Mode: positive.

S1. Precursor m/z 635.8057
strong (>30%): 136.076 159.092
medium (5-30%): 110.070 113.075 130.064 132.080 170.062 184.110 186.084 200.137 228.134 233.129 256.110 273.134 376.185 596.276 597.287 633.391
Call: Not annotated. It comes off at 243 s.

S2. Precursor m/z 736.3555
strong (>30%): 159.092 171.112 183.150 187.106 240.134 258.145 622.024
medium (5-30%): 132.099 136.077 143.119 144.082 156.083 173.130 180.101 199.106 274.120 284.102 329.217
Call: No annotation. It comes off at 245 s.

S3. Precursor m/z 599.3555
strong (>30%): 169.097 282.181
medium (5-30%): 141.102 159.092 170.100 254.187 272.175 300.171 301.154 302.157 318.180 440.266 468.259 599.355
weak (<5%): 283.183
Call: Ion C31H47N6O6+, likely [M+H]+ of C31H46N6O6; structure open. Likely class: Polypeptides. Estimated probability 0.99. It comes off at 240 s.
Peak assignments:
  141.102 C7H13N2O+
  159.092 C10H11N2+
  169.097 C8H13N2O2+
  254.187 C13H24N3O2+
  272.175 C16H22N3O+
  282.181 C14H24N3O3+
  300.171 C17H22N3O2+
  301.154 C17H21N2O3+
  318.180 C17H24N3O3+
  440.266 C24H34N5O3+ (C7H13NO3 lost)
  468.259 C25H34N5O4+ (C6H13NO2 lost)
  599.355 C31H47N6O6+ (precursor)

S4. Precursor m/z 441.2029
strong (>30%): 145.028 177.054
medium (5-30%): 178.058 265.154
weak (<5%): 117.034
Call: C24H28N2O6, [M+H]+: Diferuloyl putrescine or an isomer (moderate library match). c1c(C=CC(=O)NCCCCNC(=O)C=Cc2ccc(O)c(OC)c2)ccc(O)c1OC. Belongs to Benzenoids > Phenols. It comes off at 246 s.
Peak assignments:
  117.034 C8H5O+
  145.028 C9H5O2+
  177.054 C10H9O3+
  265.154 C14H21N2O3+ (C10H8O3 lost)

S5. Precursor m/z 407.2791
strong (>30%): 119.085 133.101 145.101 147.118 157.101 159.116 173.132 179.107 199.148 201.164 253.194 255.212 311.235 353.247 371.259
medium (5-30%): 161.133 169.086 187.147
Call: Ion C24H39O5+, likely [M+H]+ of C24H38O5; structure open. Likely class: Steroids and steroid derivatives. Estimated probability 0.95. It comes off at 251 s.
Peak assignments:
  119.085 C9H11+
  133.101 C10H13+
  145.101 C11H13+
  147.118 C11H15+
  157.101 C12H13+
  159.116 C12H15+
  161.133 C12H17+
  169.086 C9H13O3+
  173.132 C13H17+
  179.107 C11H15O2+
  199.148 C15H19+
  201.164 C15H21+
  353.247 C24H33O2+ (3 H2O lost)
  371.259 C24H35O3+ (2 H2O lost)

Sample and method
Organism: Mus musculus
MS platform: impact
This injection: material: caecum tissue; method: C18 RP-UHPLC, Bruker Maxis Impact, positive ESI; extract: methanol-water (1:1); health: healthy
Data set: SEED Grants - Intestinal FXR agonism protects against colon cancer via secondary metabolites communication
